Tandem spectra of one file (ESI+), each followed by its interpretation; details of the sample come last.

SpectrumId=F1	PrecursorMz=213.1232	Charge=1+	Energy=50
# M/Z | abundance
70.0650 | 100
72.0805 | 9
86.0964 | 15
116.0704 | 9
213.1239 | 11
Composition C10H17N2O3+; not identified further. Likely class: Carboxylic acids and derivatives. tR 6.0 min.
Assigned peaks: 70.0650: C4H8N+ loss of C6H9NO3; 72.0805: C4H10N+ loss of C6H7NO3; 86.0964: C5H12N+ loss of C5H5NO3; 116.0704: C5H10NO2+ loss of C5H7NO; 213.1239: C10H17N2O3+ (precursor)

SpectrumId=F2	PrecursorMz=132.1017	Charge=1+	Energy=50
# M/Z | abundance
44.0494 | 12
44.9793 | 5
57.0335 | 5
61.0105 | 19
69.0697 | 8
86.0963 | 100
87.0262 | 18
[M+H]+ of C6H13NO2. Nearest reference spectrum Leucine, CC(C)CC(N)C(=O)O; the fit is partial, so an isomer is as likely. Could also be Norleucine (CCCCC(N)C(=O)O). Compound class: Carboxylic acids and derivatives. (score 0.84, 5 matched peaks). tR 6.1 min.
Assigned peaks: 44.0494: C2H6N+ loss of C4H8O2; 69.0697: C5H9+ loss of CH5NO2; 86.0963: C5H12N+ loss of CH2O2

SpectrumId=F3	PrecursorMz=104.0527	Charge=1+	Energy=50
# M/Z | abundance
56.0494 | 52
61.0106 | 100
Composition C4H10NS+; not identified further. May be an in-source fragment. tR 6.1 min.
Assigned peaks: 56.0494: C3H6N+ loss of CH4S; 61.0106: C2H5S+ loss of C2H5N

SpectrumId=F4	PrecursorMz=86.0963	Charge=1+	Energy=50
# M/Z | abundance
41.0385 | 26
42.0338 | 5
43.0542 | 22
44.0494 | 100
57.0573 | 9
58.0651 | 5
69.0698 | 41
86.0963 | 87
Composition C5H12N+; not identified further. May be an in-source fragment. tR 6.1 min.
Assigned peaks: 41.0385: C3H5+ loss of C2H7N; 42.0338: C2H4N+ loss of C3H8; 43.0542: C3H7+ loss of C2H5N; 44.0494: C2H6N+ loss of C3H6; 58.0651: C3H8N+ loss of C2H4; 69.0698: C5H9+ loss of NH3; 86.0963: C5H12N+ (precursor)

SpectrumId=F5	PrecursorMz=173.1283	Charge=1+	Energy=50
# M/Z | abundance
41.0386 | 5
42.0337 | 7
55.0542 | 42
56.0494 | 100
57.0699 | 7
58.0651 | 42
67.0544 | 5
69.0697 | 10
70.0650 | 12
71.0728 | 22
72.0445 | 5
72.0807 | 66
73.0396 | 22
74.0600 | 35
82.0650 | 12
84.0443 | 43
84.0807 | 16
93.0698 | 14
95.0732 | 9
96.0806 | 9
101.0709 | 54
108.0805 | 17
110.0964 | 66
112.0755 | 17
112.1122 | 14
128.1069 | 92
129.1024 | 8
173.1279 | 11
Composition C8H17N2O2+; not identified further. tR 6.1 min.
Assigned peaks: 41.0386: C3H5+ loss of C5H12N2O2; 42.0337: C2H4N+ loss of C6H13NO2; 55.0542: C4H7+ loss of C4H10N2O2; 56.0494: C3H6N+ loss of C5H11NO2; 57.0699: C4H9+ loss of C4H8N2O2; 58.0651: C3H8N+ loss of C5H9NO2; 67.0544: C5H7+ loss of C3H10N2O2; 69.0697: C5H9+ loss of C3H8N2O2; 70.0650: C4H8N+ loss of C4H9NO2; 72.0445: C3H6NO+ loss of C5H11NO; 72.0807: C4H10N+ loss of C4H7NO2; 73.0396: C2H5N2O+ loss of C6H12O; 74.0600: C3H8NO+ loss of C5H9NO; 82.0650: C5H8N+ loss of C3H9NO2; 84.0443: C4H6NO+ loss of C4H11NO; 84.0807: C5H10N+ loss of C3H7NO2; 93.0698: C7H9+ loss of CH8N2O2; 96.0806: C6H10N+ loss of C2H7NO2; 101.0709: C4H9N2O+ loss of C4H8O; 108.0805: C7H10N+ loss of CH7NO2; 110.0964: C7H12N+ loss of CH5NO2; 112.0755: C6H10NO+ loss of C2H7NO; 112.1122: C7H14N+ loss of CH3NO2; 128.1069: C7H14NO+ loss of CH3NO; 129.1024: C6H13N2O+ loss of C2H4O; 173.1279: C8H17N2O2+ (precursor)

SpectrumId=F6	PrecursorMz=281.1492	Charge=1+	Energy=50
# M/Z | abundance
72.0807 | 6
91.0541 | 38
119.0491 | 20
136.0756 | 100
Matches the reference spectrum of Tyrosyl-Valine. Formula C14H20N2O4, ion [M+H]+, structure CC(C)C(NC(=O)C(N)Cc1ccc(O)cc1)C(=O)O. (Carboxylic acids and derivatives). tR 6.1 min.
Assigned peaks: 72.0807: C4H10N+ valine immonium; 91.0541: C7H7+ benzyl/tropylium; 119.0491: C8H7O+ loss of C6H14N2O3; 136.0756: C8H10NO+ tyrosine immonium

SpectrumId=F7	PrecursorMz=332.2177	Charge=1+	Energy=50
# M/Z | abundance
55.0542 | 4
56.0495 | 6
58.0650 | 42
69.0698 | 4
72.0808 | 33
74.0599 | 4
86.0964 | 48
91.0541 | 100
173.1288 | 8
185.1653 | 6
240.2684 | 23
Ion C15H30N3O5+, likely [M+H]+ of C15H29N3O5; structure open. tR 6.1 min.
Assigned peaks: 55.0542: C4H7+; 56.0495: C3H6N+; 58.0650: C3H8N+; 69.0698: C5H9+; 72.0808: C4H10N+; 74.0599: C3H8NO+; 86.0964: C5H12N+; 91.0541: C7H7+; 173.1288: C8H17N2O2+ loss of C7H13NO3; 185.1653: C10H21N2O+ loss of C5H9NO4
Possible structures for C15H29N3O5 [M+H]+ (probability): Ile-Thr-Val, CCC(C)C(N)C(=O)NC(C(=O)NC(C(=O)O)C(C)C)C(C)O (0.50); Leu-Thr-Val, CC(C)CC(N)C(=O)NC(C(=O)NC(C(=O)O)C(C)C)C(C)O (0.08); something else (0.42)

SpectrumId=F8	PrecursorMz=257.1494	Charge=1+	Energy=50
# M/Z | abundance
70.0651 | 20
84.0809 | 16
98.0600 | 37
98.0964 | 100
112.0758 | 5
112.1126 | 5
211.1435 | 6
Ion C12H21N2O4+, likely [M+H]+ of C12H20N2O4; structure open. Likely class: Carboxylic acids and derivatives. tR 6.1 min.
Assigned peaks: 70.0651: C4H8N+ loss of C8H13NO4; 84.0809: C5H10N+ loss of C7H11NO4; 98.0600: C5H8NO+ loss of C7H13NO3; 98.0964: C6H12N+ loss of C6H9NO4; 112.0758: C6H10NO+ loss of C6H11NO3; 112.1126: C7H14N+ loss of C5H7NO4; 211.1435: C11H19N2O2+ loss of CH2O2
Possible structures for C12H20N2O4 [M+H]+ (probability): CCC(C)C(NC(=O)CN1CCCC1=O)C(=O)O (0.10); CC(C)CC(NC(=O)C1CCCN1C=O)C(=O)O (in silico) (0.06); CCC(C)C(NC(=O)C1CCCN1C=O)C(=O)O (in silico) (0.05); CC(C)CC(NC(=O)CN1CCCC1=O)C(=O)O (0.03); something else (0.76)

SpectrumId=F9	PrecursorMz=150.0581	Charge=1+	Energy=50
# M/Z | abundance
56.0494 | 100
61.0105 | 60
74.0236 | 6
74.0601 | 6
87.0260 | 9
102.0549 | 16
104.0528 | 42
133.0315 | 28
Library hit: Methionine; C5H11NO2S; [M+H]+; CSCCC(N)C(=O)O. Stereochemistry is not determined. (Carboxylic acids and derivatives). tR 6.1 min.
Assigned peaks: 56.0494: C3H6N+ loss of C2H6O2S; 61.0105: C2H5S+ loss of C3H7NO2; 74.0236: C2H4NO2+ loss of C3H8S; 74.0601: C3H8NO+ loss of C2H4OS; 87.0260: C4H7S+ loss of CH5NO2; 102.0549: C4H8NO2+ loss of CH4S; 104.0528: C4H10NS+ loss of CH2O2; 133.0315: C5H9O2S+ loss of NH3

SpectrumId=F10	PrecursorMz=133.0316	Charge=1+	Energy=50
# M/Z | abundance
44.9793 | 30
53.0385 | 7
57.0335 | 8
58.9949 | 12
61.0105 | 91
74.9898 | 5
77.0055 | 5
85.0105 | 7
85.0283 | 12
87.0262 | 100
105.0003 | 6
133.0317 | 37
Composition C5H9O2S+; not identified further. tR 6.1 min.
Assigned peaks: 44.9793: CHS+ loss of C4H8O2; 53.0385: C4H5+ loss of CH4O2S; 57.0335: C3H5O+ loss of C2H4OS; 58.9949: C2H3S+ loss of C3H6O2; 61.0105: C2H5S+ loss of C3H4O2; 74.9898: C2H3OS+ loss of C3H6O; 77.0055: C2H5OS+ loss of C3H4O; 85.0105: C4H5S+ loss of CH4O2; 85.0283: C4H5O2+ loss of CH4S; 87.0262: C4H7S+ loss of CH2O2; 105.0003: C3H5O2S+ loss of C2H4; 133.0317: C5H9O2S+ (precursor)

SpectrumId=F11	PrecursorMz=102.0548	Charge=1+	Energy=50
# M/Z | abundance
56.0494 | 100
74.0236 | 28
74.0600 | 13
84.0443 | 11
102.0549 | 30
Composition C4H8NO2+; not identified further. Likely class: Carboxylic acids and derivatives. May be an in-source fragment. tR 6.1 min.
Assigned peaks: 56.0494: C3H6N+ loss of CH2O2; 74.0236: C2H4NO2+ loss of C2H4; 74.0600: C3H8NO+ loss of CO; 84.0443: C4H6NO+ loss of H2O; 102.0549: C4H8NO2+ (precursor)

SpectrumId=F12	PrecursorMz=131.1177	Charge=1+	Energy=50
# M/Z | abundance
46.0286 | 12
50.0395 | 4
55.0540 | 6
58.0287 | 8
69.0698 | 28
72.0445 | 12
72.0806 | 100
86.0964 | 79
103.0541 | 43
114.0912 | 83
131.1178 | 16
Ion C6H15N2O+, likely [M+H]+ of C6H14N2O; structure open. Likely class: Carboxylic acids and derivatives. tR 6.1 min.
Assigned peaks: 46.0286: CH4NO+ loss of C5H11N; 55.0540: C4H7+ loss of C2H8N2O; 58.0287: C2H4NO+ loss of C4H11N; 69.0698: C5H9+ loss of CH6N2O; 72.0445: C3H6NO+ loss of C3H9N; 72.0806: C4H10N+ loss of C2H5NO; 86.0964: C5H12N+ loss of CH3NO; 114.0912: C6H12NO+ loss of NH3; 131.1178: C6H15N2O+ (precursor)
Possible structures for C6H14N2O [M+H]+ (probability): N-acetylputrescine, CC(=O)NCCCCN (0.12); N-(5-aminopentyl)formamide, NCCCCCNC=O (0.04); something else (0.84)

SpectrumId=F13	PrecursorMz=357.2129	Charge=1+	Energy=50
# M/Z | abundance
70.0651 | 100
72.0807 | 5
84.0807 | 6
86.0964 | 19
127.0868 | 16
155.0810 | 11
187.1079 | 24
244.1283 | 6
Ion C16H29N4O5+, likely [M+H]+ of C16H28N4O5; structure open. Likely class: Polypeptides. tR 6.1 min.
Assigned peaks: 70.0651: C4H8N+; 72.0807: C4H10N+; 84.0807: C5H10N+; 86.0964: C5H12N+; 127.0868: C6H11N2O+; 155.0810: C7H11N2O2+; 187.1079: C8H15N2O3+ loss of C8H14N2O2; 244.1283: C10H18N3O4+ loss of C6H11NO
Possible structures for C16H28N4O5 [M+H]+ (probability): CCC(C)C(N)C(=O)NCC(=O)N1CCCC1C(=O)NC(C)C(=O)O (in silico) (0.20); something else (0.80)

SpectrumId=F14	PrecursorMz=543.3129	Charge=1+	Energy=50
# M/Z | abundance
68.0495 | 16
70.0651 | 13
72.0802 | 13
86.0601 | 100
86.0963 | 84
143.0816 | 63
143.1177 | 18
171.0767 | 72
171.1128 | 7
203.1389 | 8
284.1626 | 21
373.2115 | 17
Ion C24H43N6O8+, likely [M+H]+ of C24H42N6O8; structure open. Likely class: Carboxylic acids and derivatives. tR 6.1 min.
Assigned peaks: 68.0495: C4H6N+; 70.0651: C4H8N+; 72.0802: C4H10N+; 86.0601: C4H8NO+; 86.0963: C5H12N+; 143.0816: C6H11N2O2+; 143.1177: C7H15N2O+; 171.0767: C7H11N2O3+; 171.1128: C8H15N2O2+; 203.1389: C9H19N2O3+; 373.2115: C21H29N2O4+ loss of C3H14N4O4

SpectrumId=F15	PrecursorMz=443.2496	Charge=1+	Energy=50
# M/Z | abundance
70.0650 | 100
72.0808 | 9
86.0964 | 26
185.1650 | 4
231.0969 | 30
Ion C20H35N4O7+, likely [M+H]+ of C20H34N4O7; structure open. tR 6.1 min.
Assigned peaks: 70.0650: C4H8N+; 72.0808: C4H10N+; 86.0964: C5H12N+; 185.1650: C10H21N2O+; 231.0969: C9H15N2O5+
Possible structures for C20H34N4O7 [M+H]+ (probability): CCC(C)C(N)C(=O)NC(C(=O)N1CCCC1C(=O)NC(CC(=O)O)C(=O)O)C(C)C (in silico) (0.08); CCC(C)C(NC(=O)C(N)C(C)C)C(=O)N1CCCC1C(=O)NC(CC(=O)O)C(=O)O (in silico) (0.03); something else (0.89)

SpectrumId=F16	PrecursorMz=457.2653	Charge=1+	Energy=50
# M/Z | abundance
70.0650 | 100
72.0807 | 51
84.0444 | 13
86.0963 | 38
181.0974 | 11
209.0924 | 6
Composition C21H37N4O7+; not identified further. tR 6.1 min.
Assigned peaks: 70.0650: C4H8N+; 72.0807: C4H10N+; 84.0444: C4H6NO+; 86.0963: C5H12N+; 181.0974: C9H13N2O2+; 209.0924: C10H13N2O3+

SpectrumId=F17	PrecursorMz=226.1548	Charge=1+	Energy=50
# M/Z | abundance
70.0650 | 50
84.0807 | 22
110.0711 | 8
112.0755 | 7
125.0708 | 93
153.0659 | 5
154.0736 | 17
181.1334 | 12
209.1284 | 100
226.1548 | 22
Composition C11H20N3O2+; not identified further. Likely class: Carboxylic acids and derivatives. tR 6.1 min.
Assigned peaks: 70.0650: C4H8N+ loss of C7H12N2O2; 84.0807: C5H10N+ loss of C6H10N2O2; 110.0711: C5H8N3+ loss of C6H12O2; 112.0755: C6H10NO+ loss of C5H10N2O; 125.0708: C6H9N2O+ loss of C5H11NO; 153.0659: C7H9N2O2+ loss of C4H11N; 154.0736: C7H10N2O2+•; 181.1334: C10H17N2O+ loss of CH3NO; 209.1284: C11H17N2O2+ loss of NH3; 226.1548: C11H20N3O2+ (precursor)

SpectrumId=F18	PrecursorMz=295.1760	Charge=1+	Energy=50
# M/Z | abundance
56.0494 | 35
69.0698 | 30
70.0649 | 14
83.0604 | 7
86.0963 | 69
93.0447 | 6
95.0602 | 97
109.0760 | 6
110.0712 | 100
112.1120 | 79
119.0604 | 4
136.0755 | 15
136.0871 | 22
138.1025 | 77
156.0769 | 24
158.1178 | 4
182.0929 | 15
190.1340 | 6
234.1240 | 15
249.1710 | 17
Ion C14H23N4O3+, likely [M+H]+ of C14H22N4O3; structure open. Likely class: Carboxylic acids and derivatives. tR 6.1 min.
Assigned peaks: 56.0494: C3H6N+; 69.0698: C5H9+; 70.0649: C4H8N+; 83.0604: C4H7N2+; 86.0963: C5H12N+; 93.0447: C5H5N2+; 95.0602: C5H7N2+; 109.0760: C6H9N2+ loss of C8H14N2O3; 110.0712: C5H8N3+ loss of C9H15NO3; 112.1120: C7H14N+ loss of C7H9N3O3; 119.0604: C7H7N2+ loss of C7H16N2O3; 136.0755: C8H10NO+ loss of C6H13N3O2; 136.0871: C7H10N3+ loss of C7H13NO3; 138.1025: C7H12N3+ loss of C7H11NO3; 156.0769: C6H10N3O2+ loss of C8H13NO; 158.1178: C8H16NO2+ loss of C6H7N3O; 182.0929: C8H12N3O2+ loss of C6H11NO; 190.1340: C11H16N3+ loss of C3H7NO3; 234.1240: C12H16N3O2+ loss of C2H7NO; 249.1710: C13H21N4O+ loss of CH2O2

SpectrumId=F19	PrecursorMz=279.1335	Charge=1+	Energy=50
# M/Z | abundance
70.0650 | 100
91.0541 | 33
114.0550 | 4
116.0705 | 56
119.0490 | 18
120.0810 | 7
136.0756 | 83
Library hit: tyrosyl-proline; C14H18N2O4; [M+H]+; NC(Cc1ccc(O)cc1)C(=O)N1CCCC1C(=O)O. No standard was run, so an isomer is possible. Class: Organic acids and derivatives / Carboxylic acids and derivatives. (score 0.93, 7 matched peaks). tR 6.1 min.
Assigned peaks: 70.0650: C4H8N+ pyrrolinium (proline/pyrrolidine immonium); 91.0541: C7H7+ benzyl/tropylium; 114.0550: C5H8NO2+ from *N1CCCC1C(=O)O; 116.0705: C5H10NO2+ from *N1CCCC1C(=O)O; 119.0490: C8H7O+ loss of C6H12N2O3; 136.0756: C8H10NO+ tyrosine immonium

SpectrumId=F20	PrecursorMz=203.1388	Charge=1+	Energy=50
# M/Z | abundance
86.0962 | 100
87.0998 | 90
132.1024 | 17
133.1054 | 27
Ion C9H19N2O3+, likely [M+H]+ of C9H18N2O3; structure open. Likely class: Carboxylic acids and derivatives. tR 6.1 min.
Assigned peaks: 86.0962: C5H12N+ loss of C4H7NO3; 132.1024: C6H14NO2+ loss of C3H5NO
Possible structures for C9H18N2O3 [M+H]+ (probability): Ala-Leu, CC(C)CC(NC(=O)C(C)N)C(=O)O (0.16); Ala-Ile, CCC(C)C(NC(=O)C(C)N)C(=O)O (0.05); something else (0.79)

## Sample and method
Species: Escherichia coli
Mass spectrometer: Thermo Orbitrap Exploris 240
Sample metadata: material: culture supernatant; strain: clinical isolate; time: 4 h; dose: 4x MIC
Data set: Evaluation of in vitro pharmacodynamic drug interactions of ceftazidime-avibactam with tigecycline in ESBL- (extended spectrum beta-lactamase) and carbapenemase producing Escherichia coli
